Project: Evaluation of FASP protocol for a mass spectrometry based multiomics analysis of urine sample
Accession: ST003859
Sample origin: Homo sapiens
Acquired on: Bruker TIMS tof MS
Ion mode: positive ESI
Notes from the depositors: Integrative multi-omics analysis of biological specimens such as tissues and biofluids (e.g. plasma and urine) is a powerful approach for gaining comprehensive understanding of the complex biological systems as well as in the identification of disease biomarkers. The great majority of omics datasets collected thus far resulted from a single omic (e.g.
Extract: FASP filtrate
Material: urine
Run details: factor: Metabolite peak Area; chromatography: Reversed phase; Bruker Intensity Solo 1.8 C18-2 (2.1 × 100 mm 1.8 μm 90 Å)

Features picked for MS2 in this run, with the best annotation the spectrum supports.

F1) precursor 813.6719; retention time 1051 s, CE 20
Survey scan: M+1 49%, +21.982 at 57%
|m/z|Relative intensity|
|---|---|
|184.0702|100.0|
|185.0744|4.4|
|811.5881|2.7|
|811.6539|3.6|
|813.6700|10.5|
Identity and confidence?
[M+H]+ of SM 42:2;O2, C47H93N2O6P. (p = 0.91).
Assigned peaks: 184.0702 C5H15NO4P+

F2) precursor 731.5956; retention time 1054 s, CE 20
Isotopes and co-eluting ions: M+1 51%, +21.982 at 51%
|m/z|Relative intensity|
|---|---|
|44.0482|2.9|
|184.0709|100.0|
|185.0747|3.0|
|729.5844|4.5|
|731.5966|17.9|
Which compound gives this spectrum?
The ion is C41H84N2O6P+. Class: Sphingolipids. (p = 1.00).
Assigned peaks: 184.0709 C5H15NO4P+ | 731.5966 C41H84N2O6P+ precursor

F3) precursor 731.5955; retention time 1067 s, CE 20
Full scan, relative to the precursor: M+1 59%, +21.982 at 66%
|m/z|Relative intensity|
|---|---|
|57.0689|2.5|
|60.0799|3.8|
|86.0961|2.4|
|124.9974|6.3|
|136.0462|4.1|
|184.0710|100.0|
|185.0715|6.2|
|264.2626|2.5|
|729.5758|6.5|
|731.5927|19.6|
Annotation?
The ion is C41H84N2O6P+. (p = 1.00).
Assigned peaks: 184.0710 C5H15NO4P+

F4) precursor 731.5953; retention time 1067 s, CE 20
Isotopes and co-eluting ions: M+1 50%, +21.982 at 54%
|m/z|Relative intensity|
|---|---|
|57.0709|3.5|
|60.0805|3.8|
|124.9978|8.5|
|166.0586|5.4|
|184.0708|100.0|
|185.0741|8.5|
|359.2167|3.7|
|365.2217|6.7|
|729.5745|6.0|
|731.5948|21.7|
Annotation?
The ion is C41H84N2O6P+. (p = 1.00).
Assigned peaks: 184.0708 C5H15NO4P+ | 731.5948 C41H84N2O6P+ precursor

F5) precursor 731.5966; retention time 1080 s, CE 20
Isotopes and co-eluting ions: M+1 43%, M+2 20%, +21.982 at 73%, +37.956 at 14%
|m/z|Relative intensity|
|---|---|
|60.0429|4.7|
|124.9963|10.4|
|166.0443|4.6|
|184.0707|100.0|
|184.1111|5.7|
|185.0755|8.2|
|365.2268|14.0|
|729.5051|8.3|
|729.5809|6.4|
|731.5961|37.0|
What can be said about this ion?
The ion is C41H84N2O6P+. Class: Sphingolipids. (p = 1.00).
Assigned peaks: 60.0429 C2H6NO+ | 124.9963 C4HN2O3+ | 184.0707 C5H15NO4P+ | 184.1111 C13H14N+ | 731.5961 C41H84N2O6P+ precursor

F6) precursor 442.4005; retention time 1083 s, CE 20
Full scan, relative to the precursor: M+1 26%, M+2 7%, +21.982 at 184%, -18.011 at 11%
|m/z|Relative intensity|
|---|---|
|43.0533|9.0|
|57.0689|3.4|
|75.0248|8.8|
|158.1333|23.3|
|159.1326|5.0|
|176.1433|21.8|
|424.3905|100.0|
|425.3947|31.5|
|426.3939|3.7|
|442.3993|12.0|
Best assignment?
Formula only (level 4): C30H51NO, [M+H]+.
Assigned peaks: 43.0533 C3H7+ | 176.1433 C12H18N+ | 424.3905 C30H50N+ (loss of H2O) | 442.3993 C30H52NO+ precursor

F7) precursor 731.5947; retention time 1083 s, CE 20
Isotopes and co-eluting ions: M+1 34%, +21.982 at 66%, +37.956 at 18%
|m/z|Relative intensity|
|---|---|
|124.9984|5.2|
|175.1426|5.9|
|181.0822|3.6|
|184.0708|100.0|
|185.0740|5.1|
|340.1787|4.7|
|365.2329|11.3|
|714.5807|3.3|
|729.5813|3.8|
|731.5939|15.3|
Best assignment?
The ion is C41H84N2O6P+. (p = 0.93).
Assigned peaks: 175.1426 C8H19N2O2+ | 184.0708 C5H15NO4P+ | 731.5939 C41H84N2O6P+ precursor

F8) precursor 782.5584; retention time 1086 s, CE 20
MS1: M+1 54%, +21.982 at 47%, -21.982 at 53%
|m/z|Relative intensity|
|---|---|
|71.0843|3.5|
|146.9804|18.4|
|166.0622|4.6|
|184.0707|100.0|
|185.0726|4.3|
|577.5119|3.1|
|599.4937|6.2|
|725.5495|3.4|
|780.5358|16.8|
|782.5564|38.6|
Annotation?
The ion is C42H82NNaO8P+. Class: Glycerophospholipids. Another ion of the same compound would help confirm this. (p = 0.95).
Assigned peaks: 146.9804 C2H5NaO4P+ | 782.5564 C42H82NNaO8P+ precursor

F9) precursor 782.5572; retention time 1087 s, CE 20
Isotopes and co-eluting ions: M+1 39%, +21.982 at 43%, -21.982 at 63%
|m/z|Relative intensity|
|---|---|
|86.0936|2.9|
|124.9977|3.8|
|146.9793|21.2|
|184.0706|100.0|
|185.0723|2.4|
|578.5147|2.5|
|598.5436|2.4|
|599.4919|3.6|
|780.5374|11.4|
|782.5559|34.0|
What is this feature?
The ion is C42H82NNaO8P+. Class: Glycerophospholipids. Another ion of the same compound would help confirm this. (p = 0.94)

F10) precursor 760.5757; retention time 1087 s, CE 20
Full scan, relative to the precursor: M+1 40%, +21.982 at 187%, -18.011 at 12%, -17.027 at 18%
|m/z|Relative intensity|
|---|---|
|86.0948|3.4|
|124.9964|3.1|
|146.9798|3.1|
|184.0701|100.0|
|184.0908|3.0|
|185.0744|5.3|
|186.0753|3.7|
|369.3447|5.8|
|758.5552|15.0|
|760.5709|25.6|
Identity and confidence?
The ion is C42H83NO8P+. Class: Glycerophospholipids. (p = 1.00)

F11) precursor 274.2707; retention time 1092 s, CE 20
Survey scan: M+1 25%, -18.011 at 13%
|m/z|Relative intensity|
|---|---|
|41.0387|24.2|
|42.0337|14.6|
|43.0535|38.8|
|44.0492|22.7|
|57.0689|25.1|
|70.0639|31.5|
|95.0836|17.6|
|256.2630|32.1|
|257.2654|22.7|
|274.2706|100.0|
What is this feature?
The ion is C16H36NO2+. (p = 0.94).
Chance of each structure: Lauryldiethanolamine, CCCCCCCCCCCCN(CCO)CCO as [M+H]+: 16% | Ethyl myristate, CCCCCCCCCCCCCC(=O)OCC as [M+NH4]+: 3% | none of these: 81%
Assigned peaks: 41.0387 C3H5+ | 42.0337 C2H4N+ | 43.0535 C3H7+ | 44.0492 C2H6N+ | 57.0689 C4H9+ | 70.0639 C4H8N+ | 95.0836 C7H11+ (loss of C9H25NO2) | 256.2630 C16H34NO+ (loss of H2O) | 274.2706 C16H36NO2+ precursor

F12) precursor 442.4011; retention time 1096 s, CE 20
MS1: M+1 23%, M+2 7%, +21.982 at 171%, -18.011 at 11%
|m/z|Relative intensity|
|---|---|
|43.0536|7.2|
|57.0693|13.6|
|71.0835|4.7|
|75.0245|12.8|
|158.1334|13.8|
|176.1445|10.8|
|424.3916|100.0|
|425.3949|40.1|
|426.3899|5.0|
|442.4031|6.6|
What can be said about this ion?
Precursor ion composition C30H52NO+; no structure assigned.
Assigned peaks: 43.0536 C3H7+ | 57.0693 C4H9+ | 71.0835 C5H11+ | 176.1445 C12H18N+ | 424.3916 C30H50N+ (loss of H2O) | 442.4031 C30H52NO+ precursor

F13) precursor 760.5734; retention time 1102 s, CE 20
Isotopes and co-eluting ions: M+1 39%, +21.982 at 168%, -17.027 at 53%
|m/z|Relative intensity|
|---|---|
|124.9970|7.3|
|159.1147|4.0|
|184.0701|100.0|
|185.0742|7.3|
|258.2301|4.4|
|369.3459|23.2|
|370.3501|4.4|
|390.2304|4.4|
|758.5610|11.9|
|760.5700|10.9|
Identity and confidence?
The ion is C42H83NO8P+. Class: Glycerophospholipids. (p = 1.00).
Assigned peaks: 369.3459 C27H45+

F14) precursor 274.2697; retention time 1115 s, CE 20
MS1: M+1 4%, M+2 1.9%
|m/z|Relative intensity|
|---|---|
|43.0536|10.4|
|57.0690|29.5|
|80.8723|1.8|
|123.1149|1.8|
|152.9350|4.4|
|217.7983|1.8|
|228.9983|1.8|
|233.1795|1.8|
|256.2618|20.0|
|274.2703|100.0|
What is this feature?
The ion is C16H36NO2+. (p = 1.00).
Assigned peaks: 43.0536 C3H7+ | 57.0690 C4H9+ | 123.1149 C9H15+ (loss of C7H21NO2) | 256.2618 C16H34NO+ (loss of H2O) | 274.2703 C16H36NO2+ precursor

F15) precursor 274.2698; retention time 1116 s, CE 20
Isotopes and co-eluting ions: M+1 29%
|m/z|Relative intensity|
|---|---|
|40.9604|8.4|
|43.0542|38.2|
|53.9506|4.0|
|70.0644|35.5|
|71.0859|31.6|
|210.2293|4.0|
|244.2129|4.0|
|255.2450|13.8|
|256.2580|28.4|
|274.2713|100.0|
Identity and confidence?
The ion is C16H36NO2+. (p = 0.99).
Assigned peaks: 43.0542 C3H7+ | 71.0859 C5H11+ | 274.2713 C16H36NO2+ precursor

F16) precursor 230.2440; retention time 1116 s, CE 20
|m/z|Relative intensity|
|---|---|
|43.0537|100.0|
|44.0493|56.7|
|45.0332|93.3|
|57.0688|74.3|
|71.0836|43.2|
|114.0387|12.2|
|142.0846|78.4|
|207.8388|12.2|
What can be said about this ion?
The ion is C14H32NO+. Class: Organonitrogen compounds. (p = 1.00).
Assigned peaks: 43.0537 C3H7+ (loss of C11H25NO) | 44.0493 C2H6N+ (loss of C12H26O) | 45.0332 C2H5O+ (loss of C12H27N) | 57.0688 C4H9+ (loss of C10H23NO) | 71.0836 C5H11+ (loss of C9H21NO)

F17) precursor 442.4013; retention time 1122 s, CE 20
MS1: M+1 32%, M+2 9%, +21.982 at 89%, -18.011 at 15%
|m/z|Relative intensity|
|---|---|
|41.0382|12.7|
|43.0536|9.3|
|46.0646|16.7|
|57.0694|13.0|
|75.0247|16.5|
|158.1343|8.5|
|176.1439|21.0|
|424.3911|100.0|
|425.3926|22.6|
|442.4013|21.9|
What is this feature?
Level 4: C30H52NO+.
Assigned peaks: 41.0382 C3H5+ | 43.0536 C3H7+ | 46.0646 C2H8N+ | 57.0694 C4H9+ | 176.1439 C12H18N+ | 424.3911 C30H50N+ (loss of H2O) | 442.4013 C30H52NO+ precursor

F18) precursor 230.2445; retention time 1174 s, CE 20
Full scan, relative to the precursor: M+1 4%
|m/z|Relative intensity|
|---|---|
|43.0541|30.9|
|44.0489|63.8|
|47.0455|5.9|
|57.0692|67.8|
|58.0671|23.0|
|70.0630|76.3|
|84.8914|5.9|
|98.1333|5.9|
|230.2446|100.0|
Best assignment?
The ion is C14H32NO+. (p = 1.00).
Assigned peaks: 43.0541 C3H7+ (loss of C11H25NO) | 44.0489 C2H6N+ (loss of C12H26O) | 57.0692 C4H9+ (loss of C10H23NO) | 70.0630 C4H8N+ (loss of C10H24O) | 230.2446 C14H32NO+ precursor

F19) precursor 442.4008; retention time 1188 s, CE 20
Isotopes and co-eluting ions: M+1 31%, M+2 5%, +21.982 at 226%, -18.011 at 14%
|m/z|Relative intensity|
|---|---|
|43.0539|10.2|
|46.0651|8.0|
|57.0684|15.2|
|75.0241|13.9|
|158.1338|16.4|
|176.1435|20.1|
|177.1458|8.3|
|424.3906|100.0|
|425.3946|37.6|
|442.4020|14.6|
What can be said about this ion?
Level 4: C30H51NO | [M+H]+.
Assigned peaks: 43.0539 C3H7+ | 46.0651 C2H8N+ | 57.0684 C4H9+ | 176.1435 C12H18N+ | 424.3906 C30H50N+ (loss of H2O) | 442.4020 C30H52NO+ precursor

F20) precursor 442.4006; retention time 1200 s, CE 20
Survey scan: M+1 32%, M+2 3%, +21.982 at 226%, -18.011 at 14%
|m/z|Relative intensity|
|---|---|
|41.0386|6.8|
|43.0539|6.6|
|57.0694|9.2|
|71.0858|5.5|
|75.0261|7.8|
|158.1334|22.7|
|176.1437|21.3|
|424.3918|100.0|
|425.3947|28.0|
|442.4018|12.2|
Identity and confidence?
Best formula C30H51NO as [M+H]+; not identified further.
Assigned peaks: 41.0386 C3H5+ | 43.0539 C3H7+ | 57.0694 C4H9+ | 71.0858 C5H11+ | 176.1437 C12H18N+ | 424.3918 C30H50N+ (loss of H2O) | 442.4018 C30H52NO+ precursor

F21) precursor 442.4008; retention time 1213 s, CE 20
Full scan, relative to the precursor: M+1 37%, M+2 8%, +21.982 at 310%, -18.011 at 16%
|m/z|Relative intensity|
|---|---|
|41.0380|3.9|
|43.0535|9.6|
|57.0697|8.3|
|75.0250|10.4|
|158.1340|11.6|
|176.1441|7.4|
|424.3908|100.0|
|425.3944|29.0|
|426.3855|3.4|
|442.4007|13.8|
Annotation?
Formula only (level 4): ion C30H52NO+; adduct uncertain.
Assigned peaks: 43.0535 C3H7+ | 57.0697 C4H9+ | 176.1441 C12H18N+ | 424.3908 C30H50N+ (loss of H2O) | 442.4007 C30H52NO+ precursor

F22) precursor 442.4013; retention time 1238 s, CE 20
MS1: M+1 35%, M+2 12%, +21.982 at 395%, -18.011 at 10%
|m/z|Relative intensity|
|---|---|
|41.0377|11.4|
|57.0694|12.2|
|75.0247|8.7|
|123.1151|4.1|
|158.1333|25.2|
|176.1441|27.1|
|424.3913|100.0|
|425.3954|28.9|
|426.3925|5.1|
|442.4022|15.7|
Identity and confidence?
Best formula C30H51NO as [M+H]+; not identified further.
Assigned peaks: 41.0377 C3H5+ | 57.0694 C4H9+ | 123.1151 C9H15+ | 176.1441 C12H18N+ | 424.3913 C30H50N+ (loss of H2O) | 442.4022 C30H52NO+ precursor

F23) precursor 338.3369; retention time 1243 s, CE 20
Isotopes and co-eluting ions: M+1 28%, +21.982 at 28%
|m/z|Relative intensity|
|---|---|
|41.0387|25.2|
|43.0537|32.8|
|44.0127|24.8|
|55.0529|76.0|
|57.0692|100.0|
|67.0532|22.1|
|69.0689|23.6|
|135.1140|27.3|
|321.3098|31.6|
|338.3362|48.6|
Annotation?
Likely formula C22H43NO ([M+H]+, ion C22H44NO+). (p = 0.90).
Assigned peaks: 41.0387 C3H5+ | 43.0537 C3H7+ | 44.0127 CH2NO+ | 55.0529 C4H7+ | 57.0692 C4H9+ | 67.0532 C5H7+ | 69.0689 C5H9+ | 321.3098 C22H41O+ (loss of NH3) | 338.3362 C22H44NO+ precursor

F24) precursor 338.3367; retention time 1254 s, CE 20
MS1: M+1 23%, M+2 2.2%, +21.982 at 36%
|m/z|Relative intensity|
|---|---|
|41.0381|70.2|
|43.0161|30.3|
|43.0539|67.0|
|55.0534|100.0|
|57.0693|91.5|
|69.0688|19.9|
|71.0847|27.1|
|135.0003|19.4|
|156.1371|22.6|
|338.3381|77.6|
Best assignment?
Likely formula C22H43NO ([M+H]+, ion C22H44NO+). (p = 0.91).
Assigned peaks: 41.0381 C3H5+ | 43.0161 C2H3O+ | 43.0539 C3H7+ | 55.0534 C4H7+ | 57.0693 C4H9+ | 69.0688 C5H9+ | 71.0847 C5H11+ | 156.1371 C9H18NO+ (loss of C13H26) | 338.3381 C22H44NO+ precursor

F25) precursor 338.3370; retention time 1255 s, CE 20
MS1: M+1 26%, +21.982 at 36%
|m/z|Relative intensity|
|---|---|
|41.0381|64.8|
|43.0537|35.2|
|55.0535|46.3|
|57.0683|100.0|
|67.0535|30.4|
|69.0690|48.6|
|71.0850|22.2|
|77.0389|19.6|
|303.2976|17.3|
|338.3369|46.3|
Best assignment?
Likely formula C22H43NO ([M+H]+, ion C22H44NO+). (p = 0.90).
Assigned peaks: 41.0381 C3H5+ | 43.0537 C3H7+ | 55.0535 C4H7+ | 57.0683 C4H9+ | 67.0535 C5H7+ | 69.0690 C5H9+ | 71.0850 C5H11+ | 77.0389 C6H5+ | 338.3369 C22H44NO+ precursor

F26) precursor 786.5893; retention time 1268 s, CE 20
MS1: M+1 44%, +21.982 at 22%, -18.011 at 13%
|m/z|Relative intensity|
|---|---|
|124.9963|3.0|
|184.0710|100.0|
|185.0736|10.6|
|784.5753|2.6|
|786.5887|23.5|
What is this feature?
The ion is C44H85NO8P+. Class: Glycerophospholipids. (p = 1.00).
Assigned peaks: 184.0710 C5H15NO4P+ | 786.5887 C44H85NO8P+ precursor

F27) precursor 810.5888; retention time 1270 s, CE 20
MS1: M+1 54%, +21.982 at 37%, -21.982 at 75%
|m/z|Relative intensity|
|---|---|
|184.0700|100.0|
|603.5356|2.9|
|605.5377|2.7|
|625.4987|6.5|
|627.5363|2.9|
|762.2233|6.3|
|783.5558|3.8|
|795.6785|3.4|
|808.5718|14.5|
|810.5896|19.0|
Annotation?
The ion is C46H85NO8P+. Class: Glycerophospholipids. (p = 1.00)

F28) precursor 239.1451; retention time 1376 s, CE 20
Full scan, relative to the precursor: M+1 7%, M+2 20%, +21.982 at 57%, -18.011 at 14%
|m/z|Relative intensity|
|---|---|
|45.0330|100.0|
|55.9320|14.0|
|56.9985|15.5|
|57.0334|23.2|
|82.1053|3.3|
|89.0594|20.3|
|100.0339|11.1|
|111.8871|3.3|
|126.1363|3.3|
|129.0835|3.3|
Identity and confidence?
Likely formula C10H22O6 ([M+H]+, ion C10H23O6+). Class: Organooxygen compounds. (p = 0.94).
Chance of each structure for C10H22O6 [M+H]+: pentaethylene glycol, OCCOCCOCCOCCOCCO: 30% | none of these: 70%
Assigned peaks: 45.0330 C2H5O+ (loss of C8H18O5) | 56.9985 C2HO2+ (loss of C8H22O4) | 57.0334 C3H5O+ (loss of C7H18O5) | 89.0594 C4H9O2+ (loss of C6H14O4)

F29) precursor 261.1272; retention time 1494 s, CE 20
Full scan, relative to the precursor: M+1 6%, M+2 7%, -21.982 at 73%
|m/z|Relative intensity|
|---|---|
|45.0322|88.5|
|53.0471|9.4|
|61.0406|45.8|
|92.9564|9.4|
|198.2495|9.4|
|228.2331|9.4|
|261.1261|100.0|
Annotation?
Likely formula C10H22O6 ([M+Na]+, ion C10H22NaO6+). Another ion of the same compound would help confirm this. (p = 0.91).
Assigned peaks: 45.0322 C2H5O+

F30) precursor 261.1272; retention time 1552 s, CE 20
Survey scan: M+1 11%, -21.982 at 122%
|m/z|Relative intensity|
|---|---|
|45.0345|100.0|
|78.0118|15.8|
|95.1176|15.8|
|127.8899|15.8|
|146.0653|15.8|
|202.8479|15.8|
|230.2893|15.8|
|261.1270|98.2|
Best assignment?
Likely formula C10H22O6 ([M+Na]+, ion C10H22NaO6+). Another ion of the same compound would help confirm this. (p = 0.91).
Assigned peaks: 45.0345 C2H5O+ | 261.1270 C10H22NaO6+ precursor

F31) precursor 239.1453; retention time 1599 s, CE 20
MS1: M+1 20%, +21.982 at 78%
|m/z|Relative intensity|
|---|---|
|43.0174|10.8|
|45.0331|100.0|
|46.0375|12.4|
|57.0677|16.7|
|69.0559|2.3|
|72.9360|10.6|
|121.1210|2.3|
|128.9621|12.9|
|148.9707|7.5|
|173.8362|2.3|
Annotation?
Likely formula C10H22O6 ([M+H]+, ion C10H23O6+). Class: Organooxygen compounds. (p = 0.93).
Chance of each structure for C10H22O6 [M+H]+: pentaethylene glycol, OCCOCCOCCOCCOCCO: 30% | none of these: 70%
Assigned peaks: 43.0174 C2H3O+ (loss of C8H20O5) | 45.0331 C2H5O+ (loss of C8H18O5) | 57.0677 C4H9+ (loss of C6H14O6)

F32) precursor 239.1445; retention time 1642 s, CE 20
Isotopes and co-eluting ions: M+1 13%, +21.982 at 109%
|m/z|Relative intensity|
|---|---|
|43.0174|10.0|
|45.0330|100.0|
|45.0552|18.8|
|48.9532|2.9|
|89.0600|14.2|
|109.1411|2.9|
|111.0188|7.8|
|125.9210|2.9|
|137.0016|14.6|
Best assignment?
Likely formula C10H22O6 ([M+H]+, ion C10H23O6+). (p = 0.95).
Chance of each structure for C10H22O6 [M+H]+: pentaethylene glycol, OCCOCCOCCOCCOCCO: 25% | none of these: 75%
Assigned peaks: 43.0174 C2H3O+ (loss of C8H20O5) | 45.0330 C2H5O+ (loss of C8H18O5) | 89.0600 C4H9O2+ (loss of C6H14O4)

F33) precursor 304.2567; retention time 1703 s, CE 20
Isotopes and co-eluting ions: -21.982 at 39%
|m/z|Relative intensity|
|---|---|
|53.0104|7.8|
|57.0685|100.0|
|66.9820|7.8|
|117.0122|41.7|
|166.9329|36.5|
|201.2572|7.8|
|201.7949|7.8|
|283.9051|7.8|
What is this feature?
The ion is C18H35NNaO+. Another ion of the same compound would help confirm this. (p = 0.95).
Assigned peaks: 57.0685 C4H9+

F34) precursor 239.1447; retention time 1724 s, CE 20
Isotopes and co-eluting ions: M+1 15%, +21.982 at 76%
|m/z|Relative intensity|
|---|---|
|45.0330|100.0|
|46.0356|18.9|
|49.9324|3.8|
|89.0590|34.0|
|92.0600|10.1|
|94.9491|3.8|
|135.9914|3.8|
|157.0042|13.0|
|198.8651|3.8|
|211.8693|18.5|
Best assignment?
Likely formula C10H22O6 ([M+H]+, ion C10H23O6+). Class: Organooxygen compounds. (p = 0.92).
Chance of each structure for C10H22O6 [M+H]+: pentaethylene glycol, OCCOCCOCCOCCOCCO: 30% | none of these: 70%
Assigned peaks: 45.0330 C2H5O+ (loss of C8H18O5) | 89.0590 C4H9O2+ (loss of C6H14O4)
